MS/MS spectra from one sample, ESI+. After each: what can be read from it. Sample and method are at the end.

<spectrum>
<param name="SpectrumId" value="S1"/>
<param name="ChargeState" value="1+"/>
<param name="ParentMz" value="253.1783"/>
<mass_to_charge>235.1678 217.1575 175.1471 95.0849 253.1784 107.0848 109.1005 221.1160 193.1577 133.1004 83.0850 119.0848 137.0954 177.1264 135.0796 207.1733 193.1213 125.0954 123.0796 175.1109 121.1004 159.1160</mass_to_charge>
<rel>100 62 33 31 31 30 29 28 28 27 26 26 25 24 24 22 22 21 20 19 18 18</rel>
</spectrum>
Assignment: Level 3: related to the [M+H-H2O]+ ion of 5-hydroxyculmorin, CC1(C)C(O)CCC2(C)C3C(O)CC2(C)C(O)C31, with +O (+15.9949 Da). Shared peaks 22, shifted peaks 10. That gives C15H25O3+. Likely change: an extra oxygen (hydroxylated or oxidized form). Treat the relationship as a lead only. Retention time: 8.2 min.
Assigned peaks: m/z 253.1784 C15H25O3+ (precursor); m/z 235.1678 C15H23O2+ (loss of H2O); m/z 217.1575 C15H21O+ (loss of 2 H2O); m/z 207.1733 C14H23O+ (loss of CH2O2); m/z 193.1577 C13H21O+ (loss of C2H4O2); m/z 177.1264 C12H17O+ (loss of C3H8O2); m/z 175.1471 C13H19+ (loss of C2H6O3); m/z 175.1109 C12H15O+ (loss of C3H10O2); m/z 159.1160 C12H15+ (loss of C3H10O3); m/z 137.0954 C9H13O+; m/z 135.0796 C9H11O+; m/z 133.1004 C10H13+; m/z 125.0954 C8H13O+; m/z 123.0796 C8H11O+; m/z 121.1004 C9H13+; m/z 119.0848 C9H11+; m/z 109.1005 C8H13+; m/z 107.0848 C8H11+; m/z 95.0849 C7H11+; m/z 83.0850 C6H11+

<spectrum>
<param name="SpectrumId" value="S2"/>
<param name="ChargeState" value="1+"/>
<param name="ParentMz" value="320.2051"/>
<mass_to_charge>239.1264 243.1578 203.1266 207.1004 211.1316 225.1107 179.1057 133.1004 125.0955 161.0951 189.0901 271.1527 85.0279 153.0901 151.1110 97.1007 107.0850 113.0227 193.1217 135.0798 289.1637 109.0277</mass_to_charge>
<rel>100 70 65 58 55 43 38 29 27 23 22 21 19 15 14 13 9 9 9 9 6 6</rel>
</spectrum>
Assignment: Ion C15H30NO6+, likely [M+NH4]+ of C15H26O6; structure open. Retention time: 8.2 min.
Assigned peaks: m/z 289.1637 C14H25O6+ (loss of CH5N); m/z 271.1527 C14H23O5+ (loss of CH7NO); m/z 243.1578 C13H23O4+ (loss of C2H7NO2); m/z 239.1264 C13H19O4+ (loss of C2H11NO2); m/z 225.1107 C12H17O4+ (loss of C3H13NO2); m/z 211.1316 C12H19O3+; m/z 207.1004 C12H15O3+; m/z 203.1266 C10H19O4+; m/z 193.1217 C12H17O2+; m/z 189.0901 C12H13O2+; m/z 161.0951 C11H13O+; m/z 153.0901 C9H13O2+; m/z 151.1110 C10H15O+; m/z 135.0798 C9H11O+; m/z 133.1004 C10H13+; m/z 125.0955 C8H13O+; m/z 113.0227 C5H5O3+; m/z 109.0277 C6H5O2+; m/z 107.0850 C8H11+; m/z 97.1007 C7H13+; m/z 85.0279 C4H5O2+

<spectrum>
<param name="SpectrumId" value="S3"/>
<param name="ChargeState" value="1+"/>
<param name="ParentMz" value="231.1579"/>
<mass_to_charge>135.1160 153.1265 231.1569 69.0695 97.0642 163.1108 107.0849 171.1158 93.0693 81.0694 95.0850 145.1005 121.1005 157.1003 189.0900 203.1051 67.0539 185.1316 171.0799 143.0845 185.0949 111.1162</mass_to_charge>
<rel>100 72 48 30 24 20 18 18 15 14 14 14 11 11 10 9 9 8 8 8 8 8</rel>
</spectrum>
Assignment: The ion is C12H23O4+. Possibly formed in the source. Retention time: 8.2 min.
Assigned peaks: m/z 231.1569 C12H23O4+ (precursor); m/z 163.1108 C11H15O+ (loss of CH8O3); m/z 153.1265 C10H17O+ (loss of C2H6O3); m/z 145.1005 C11H13+ (loss of CH10O4); m/z 143.0845 C11H11+ (loss of CH12O4); m/z 135.1160 C10H15+ (loss of C2H8O4); m/z 121.1005 C9H13+; m/z 111.1162 C8H15+; m/z 107.0849 C8H11+; m/z 97.0642 C6H9O+; m/z 95.0850 C7H11+; m/z 93.0693 C7H9+; m/z 81.0694 C6H9+; m/z 69.0695 C5H9+; m/z 67.0539 C5H7+

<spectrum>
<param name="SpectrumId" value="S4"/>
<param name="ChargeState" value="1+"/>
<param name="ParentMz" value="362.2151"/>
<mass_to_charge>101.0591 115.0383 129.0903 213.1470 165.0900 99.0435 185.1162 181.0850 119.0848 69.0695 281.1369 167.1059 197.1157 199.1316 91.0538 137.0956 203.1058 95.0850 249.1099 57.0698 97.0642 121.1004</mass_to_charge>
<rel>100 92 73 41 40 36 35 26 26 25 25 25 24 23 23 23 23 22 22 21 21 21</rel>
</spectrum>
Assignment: Ion C17H32NO7+, likely [M+NH4]+ of C17H28O7; structure open. Retention time: 8.3 min.
Assigned peaks: m/z 281.1369 C15H21O5+ (loss of C2H11NO2); m/z 249.1099 C14H17O4+; m/z 213.1470 C12H21O3+; m/z 199.1316 C11H19O3+; m/z 197.1157 C11H17O3+; m/z 185.1162 C10H17O3+; m/z 181.0850 C10H13O3+; m/z 167.1059 C10H15O2+; m/z 165.0900 C10H13O2+; m/z 137.0956 C9H13O+; m/z 129.0903 C7H13O2+; m/z 121.1004 C9H13+; m/z 119.0848 C9H11+; m/z 115.0383 C5H7O3+; m/z 101.0591 C5H9O2+; m/z 99.0435 C5H7O2+; m/z 97.0642 C6H9O+; m/z 95.0850 C7H11+; m/z 91.0538 C7H7+; m/z 69.0695 C5H9+; m/z 57.0698 C4H9+

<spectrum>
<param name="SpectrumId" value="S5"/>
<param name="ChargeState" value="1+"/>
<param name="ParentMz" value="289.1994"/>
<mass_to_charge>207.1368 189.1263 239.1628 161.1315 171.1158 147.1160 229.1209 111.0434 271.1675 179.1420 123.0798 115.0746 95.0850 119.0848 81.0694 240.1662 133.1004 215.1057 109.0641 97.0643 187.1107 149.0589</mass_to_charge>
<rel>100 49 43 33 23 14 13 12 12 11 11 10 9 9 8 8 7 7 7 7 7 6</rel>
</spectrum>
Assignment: Ion C15H29O5+, likely [M+H]+ of C15H28O5; structure open. Retention time: 8.3 min.
Assigned peaks: m/z 239.1628 C14H23O3+ (loss of CH6O2); m/z 207.1368 C13H19O2+ (loss of C2H10O3); m/z 189.1263 C13H17O+; m/z 187.1107 C13H15O+; m/z 179.1420 C12H19O+; m/z 171.1158 C13H15+; m/z 161.1315 C12H17+; m/z 149.0589 C9H9O2+; m/z 147.1160 C11H15+; m/z 133.1004 C10H13+; m/z 123.0798 C8H11O+; m/z 119.0848 C9H11+; m/z 115.0746 C6H11O2+; m/z 111.0434 C6H7O2+; m/z 109.0641 C7H9O+; m/z 97.0643 C6H9O+; m/z 95.0850 C7H11+; m/z 81.0694 C6H9+

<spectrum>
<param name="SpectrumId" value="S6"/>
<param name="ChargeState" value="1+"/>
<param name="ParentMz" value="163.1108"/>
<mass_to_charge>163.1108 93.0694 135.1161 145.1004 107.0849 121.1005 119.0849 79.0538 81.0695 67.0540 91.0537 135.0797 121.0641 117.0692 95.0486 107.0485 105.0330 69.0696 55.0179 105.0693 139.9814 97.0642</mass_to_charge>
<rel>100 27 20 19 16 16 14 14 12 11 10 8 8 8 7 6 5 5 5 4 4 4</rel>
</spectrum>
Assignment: Level 3: related to the [M+H-H2O]+ ion of 3-(2-methylpropyl)-3a,4,5,6-tetrahydro-2-benzofuran-1(3h)-one, CC(C)CC1OC(=O)C2=CCCCC21, with -CH2 (-14.0157 Da). (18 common, 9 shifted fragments) Ion formula C11H15O+. The link is tentative. Retention time: 8.3 min.
Assigned peaks: m/z 163.1108 C11H15O+ (precursor); m/z 145.1004 C11H13+ (loss of H2O); m/z 135.1161 C10H15+ (loss of CO); m/z 135.0797 C9H11O+ (loss of C2H4); m/z 121.1005 C9H13+ (loss of C2H2O); m/z 121.0641 C8H9O+ (loss of C3H6); m/z 119.0849 C9H11+ (loss of C2H4O); m/z 117.0692 C9H9+ (loss of C2H6O); m/z 107.0849 C8H11+ (loss of C3H4O); m/z 107.0485 C7H7O+ (loss of C4H8); m/z 105.0693 C8H9+ (loss of C3H6O); m/z 97.0642 C6H9O+ (loss of C5H6); m/z 95.0486 C6H7O+ (loss of C5H8); m/z 93.0694 C7H9+ (loss of C4H6O); m/z 91.0537 C7H7+ (loss of C4H8O); m/z 81.0695 C6H9+ (loss of C5H6O); m/z 79.0538 C6H7+ (loss of C5H8O); m/z 69.0696 C5H9+ (loss of C6H6O); m/z 67.0540 C5H7+ (loss of C6H8O); m/z 55.0179 C3H3O+

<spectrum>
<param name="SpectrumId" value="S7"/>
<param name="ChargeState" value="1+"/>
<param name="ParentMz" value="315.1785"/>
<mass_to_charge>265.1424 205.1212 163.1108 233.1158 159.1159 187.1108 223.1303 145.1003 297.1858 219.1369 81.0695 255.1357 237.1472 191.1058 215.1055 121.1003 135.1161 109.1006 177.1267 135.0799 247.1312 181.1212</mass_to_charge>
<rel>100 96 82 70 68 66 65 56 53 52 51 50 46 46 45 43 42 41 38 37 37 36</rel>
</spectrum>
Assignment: Ion C16H27O6+, likely [M+H]+ of C16H26O6; structure open. Retention time: 8.3 min.
Assigned peaks: m/z 265.1424 C15H21O4+ (loss of CH6O2); m/z 247.1312 C15H19O3+ (loss of CH8O3); m/z 237.1472 C14H21O3+ (loss of C2H6O3); m/z 233.1158 C14H17O3+ (loss of C2H10O3); m/z 219.1369 C14H19O2+ (loss of C2H8O4); m/z 215.1055 C14H15O2+; m/z 205.1212 C13H17O2+; m/z 187.1108 C13H15O+; m/z 181.1212 C11H17O2+; m/z 177.1267 C12H17O+; m/z 163.1108 C11H15O+; m/z 159.1159 C12H15+; m/z 145.1003 C11H13+; m/z 135.1161 C10H15+; m/z 135.0799 C9H11O+; m/z 121.1003 C9H13+; m/z 109.1006 C8H13+; m/z 81.0695 C6H9+

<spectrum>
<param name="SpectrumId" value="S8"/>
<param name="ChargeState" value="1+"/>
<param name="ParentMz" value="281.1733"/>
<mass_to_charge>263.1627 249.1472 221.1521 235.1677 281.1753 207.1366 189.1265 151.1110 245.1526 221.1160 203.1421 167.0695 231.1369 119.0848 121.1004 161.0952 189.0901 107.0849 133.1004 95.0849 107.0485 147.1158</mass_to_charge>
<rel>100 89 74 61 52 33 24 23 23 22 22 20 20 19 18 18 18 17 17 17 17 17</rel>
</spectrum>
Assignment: Unknown. Retention time: 8.3 min.

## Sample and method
Source given for the study: environmental samples
Material: algae extract 5% in marine DOM
Method: laboratory 30
Extract: PPL solid-phase extraction
Project: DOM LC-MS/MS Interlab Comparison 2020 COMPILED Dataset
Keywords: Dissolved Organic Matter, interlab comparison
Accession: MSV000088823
